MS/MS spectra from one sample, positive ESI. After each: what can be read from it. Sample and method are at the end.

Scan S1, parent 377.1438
145.0751 5 C9H9N2+
172.0859 57 C10H10N3+
173.0877 3
190.0993 3
197.0917 4 C9H13N2O3+ (C8H8N2O3 lost)
198.0660 14 C11H8N3O+ (C6H13NO5 lost)
200.0792 14 C8H12N2O4+•
216.0758 25 C11H10N3O2+ (C6H11NO4 lost)
217.0784 7
218.0928 4 C11H12N3O2+ (C6H9NO4 lost)
243.0864 100
244.0843 14
257.1055 4
377.1447 9 precursor
ID: [M+H]+ of C17H20N4O6. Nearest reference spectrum Riboflavin, Cc1cc2nc3c(=O)[nH]c(=O)nc-3n(CC(O)C(O)C(O)CO)c2cc1C; the fit is partial, so an isomer is as likely. RT = 3.2 min

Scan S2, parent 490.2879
86.0980 8
95.0889 4
104.1070 26 C5H14NO+
125.0010 4
146.9811 73 C2H5NaO4P+
184.0728 100
211.2057 10
229.2146 11
285.2417 92 C17H33O3+
286.2452 14
307.2198 4
431.2145 33 C19H37NaO7P+ (C3H9N lost)
432.2198 4
490.2917 4 precursor
ID: Level 3: C22H46NO7P | [M+Na]+ | LPC 14:0 or isomer. RT = 5.9 min

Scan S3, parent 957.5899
104.1077 17 C5H14NO+
105.1099 1
431.2148 13
432.2162 2
468.2976 2
482.3263 1
490.2871 100
491.2914 29
492.2904 5
957.5909 19 precursor
ID: The ion is C44H92N2NaO14P2+. RT = 6.0 min

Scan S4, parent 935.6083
104.1074 8 C5H14NO+
184.0724 7
450.2944 3
451.3018 1
468.3049 100
469.3080 25
470.3100 4
482.3226 1
490.2870 3
491.2895 1
571.4039 2
935.6059 17 precursor
ID: The ion is C44H93N2O14P2+. Class: Glycerophospholipids. RT = 6.0 min

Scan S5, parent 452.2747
81.0728 5
93.0716 7
95.0867 9
107.0850 10 C8H11+
109.1031 10
111.1179 5
121.1008 11 C9H13+
135.1161 13 C10H15+
149.1335 6
219.2088 8
237.2154 4
280.2618 11 C18H34NO+ (C3H9O6P lost)
311.2552 100
312.2588 18
ID: lysophosphatidylethanolamine; LPE 16:1; C21H42NO7P; [M+H]+. The chain is known only by its carbons and double bonds. RT = 6.0 min

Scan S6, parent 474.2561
109.1018 4
120.9656 9
195.0018 40 C3H9NaO6P+
311.2547 62 C17H36NaO3+ (C4H6NO4P lost)
312.2587 11
335.2516 6
351.2514 10 C19H36NaO4+ (C2H6NO3P lost)
413.2017 21
414.2126 4
417.2315 5
431.2151 100 C19H37NaO7P+ (C2H5N lost)
432.2171 18
433.2202 5
474.2595 6 precursor
ID: The ion is C21H42NNaO7P+. Class: Glycerophospholipids. RT = 6.1 min

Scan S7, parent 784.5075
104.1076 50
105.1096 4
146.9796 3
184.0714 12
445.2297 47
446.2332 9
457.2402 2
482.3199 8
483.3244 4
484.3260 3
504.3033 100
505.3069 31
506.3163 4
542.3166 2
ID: Unassigned. RT = 6.3 min

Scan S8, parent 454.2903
81.0715 1
95.0863 4 C7H11+
101.0625 1
109.1018 5 C8H13+
123.1173 1
239.2339 5
257.2457 13
258.2523 1
275.2551 2
282.2753 11
283.2747 2
313.2720 100 C19H37O3+ (C2H8NO4P lost)
314.2745 23
315.2759 3
ID: lysophosphatidylethanolamine; LPE 16:0; C21H44NO7P; [M+H]+. Branching and the place of the chain on the backbone are not determined. RT = 6.4 min

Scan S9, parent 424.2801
98.0957 2 C6H12N+
98.9848 9 H4O4P+
108.0435 2
111.1163 2 C8H15+
136.0145 2
142.0261 2 C2H9NO4P+
155.0106 6 C3H8O5P+
252.2669 100 C17H34N+ (C3H9O6P lost)
253.2709 15
270.2783 22 C17H36NO+ (C3H7O5P lost)
271.2767 5
350.2462 4
406.2754 2
424.2833 6 precursor
ID: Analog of LPE O-16:1; mass difference -14.0157, -CH2. Ion C20H43NO6P+, neutral C20H42NO6P. Reads as one CH2 fewer (demethylated form or lower homolog). The scaffold is a hypothesis. RT = 6.4 min

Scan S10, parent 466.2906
81.0711 6
104.1058 10
125.0005 7 C2H6O4P+
149.1315 5 C11H17+
153.1297 4
155.0078 5
181.0275 5
184.0735 47
233.2198 4
252.2435 4
294.2784 24 C19H36NO+ (C3H9O6P lost)
295.2858 5
325.2725 100 C20H37O3+ (C2H8NO4P lost)
326.2765 26
ID: The ion is C22H45NO7P+. RT = 6.4 min

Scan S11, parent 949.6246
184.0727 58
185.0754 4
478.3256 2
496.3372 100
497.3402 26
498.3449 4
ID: Not annotated. RT = 6.5 min

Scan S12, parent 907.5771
216.0612 2
282.2773 2
313.2713 35
314.2745 8
393.2377 4
436.2796 20 C21H43NO6P+
437.2827 5
454.2903 100
455.2938 23
456.2964 3
ID: The ion is C42H89N2O14P2+. Class: Glycerophospholipids. RT = 6.5 min

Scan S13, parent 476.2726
120.9670 9
145.9961 5
164.0049 6
176.9926 8 C3H7NaO5P+
195.0032 35 C3H9NaO6P+
313.2736 71 C19H37O3+ (C2H7NNaO4P lost)
314.2765 13
337.2626 3
353.2641 7 C19H38NaO4+ (C2H6NO3P lost)
415.2198 11 C19H37NaO6P+ (C2H7NO lost)
416.2308 6
433.2302 100 C19H39NaO7P+ (C2H5N lost)
434.2348 28
435.2385 6
ID: C21H44NO7P, [M+Na]+: LPE 16:0 or an isomer (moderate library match). The spectrum gives chain length, not branching or attachment site. RT = 6.6 min

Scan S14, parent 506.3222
86.0966 5 C5H12N+
104.1077 57 C5H14NO+
109.1020 3
123.1153 3
124.9997 13 C2H6O4P+
155.0064 3
177.1598 3
184.0724 100
185.0767 4
334.3066 8
337.2722 5 C21H37O3+ (C4H12NO4P lost)
365.3009 31
366.3060 12
444.2541 2
ID: The ion is C25H49NO7P+. RT = 6.9 min

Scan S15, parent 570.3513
86.0971 5 C5H12N+
95.0869 5
104.1073 61 C5H14NO+
124.9995 10
146.9813 38 C2H5NaO4P+
155.0097 6
184.0721 100
185.0726 8
313.2712 26
365.2988 14
511.2783 81 C25H45NaO7P+ (C3H9N lost)
512.2859 16
513.2819 9
570.3524 12 precursor
ID: The ion is C28H54NNaO7P+. RT = 6.9 min

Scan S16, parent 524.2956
88.0410 4
95.0852 5 C7H11+
98.9849 12 H4O4P+
104.1079 21 C5H14NO+
125.0023 4
135.1177 6 C10H15+
155.0089 15
173.0189 10
184.0725 100
185.0776 6
247.2405 5 C18H31+
339.2878 67 C21H39O3+ (C3H8NO6P lost)
340.2910 16
352.2835 9 C21H38NO3+ (C3H9O6P lost)
ID: Lipid LPS 18:1 (C24H46NO9P, [M+H]+); chains and positions are not fixed. RT = 7.0 min

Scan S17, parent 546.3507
86.0976 9
104.1079 22 C5H14NO+
125.0007 5
146.9816 100 C2H5NaO4P+
147.9860 3
184.0728 94
185.0741 6
258.1138 3
341.3027 63
342.3061 14
365.3026 3
487.2773 28 C23H45NaO7P+ (C3H9N lost)
488.2802 9
546.3503 7 precursor
ID: The ion is C26H54NNaO7P+. RT = 7.1 min

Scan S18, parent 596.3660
104.1066 50 C5H14NO+
126.0167 8 C3H5NNaO3+
136.1140 6
146.9843 36 C4H4O4P+
154.0840 8 C6H13NNaO2+
184.0746 100
245.9593 6
301.1530 6 C13H27NaO4P+
302.1524 9
339.2820 21
494.2619 7 C24H42NNaO6P+ (C6H14O lost)
537.2950 56 C27H47NaO7P+ (C3H9N lost)
538.2986 28
539.2991 10
ID: The ion is C30H56NNaO7P+. Class: Glycerophospholipids. RT = 7.1 min

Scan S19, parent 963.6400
216.0618 2
310.3083 1
341.3022 28
342.3061 7
421.2686 4
464.3107 20 C23H47NO6P+
465.3141 5
482.3211 100
483.3247 27
484.3273 4
ID: The ion is C46H97N2O14P2+. RT = 7.2 min

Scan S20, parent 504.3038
120.9659 9
145.9981 5 C2H6NNaO3P+
164.0080 3 C2H8NNaO4P+
176.9904 5
195.0026 27 C3H9NaO6P+
313.2702 3
341.3039 52 C21H41O3+ (C2H7NNaO4P lost)
342.3077 12
381.2896 7
382.2983 3
443.2509 20 C21H41NaO6P+ (C2H7NO lost)
461.2611 100 C21H43NaO7P+ (C2H5N lost)
462.2642 25
504.3004 7 precursor
ID: C23H48NO7P, seen as [M+Na]+: LPE 18:0. Branching and the place of the chain on the backbone are not determined. RT = 7.2 min

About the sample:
Source: Mus musculus
Instrument: maXis 4G
Sample metadata: extract: methanol-water (7:3); treatment: vehicle; material: colon
Data set: Bile acids gavage experiment
Tags: bile acids, mice
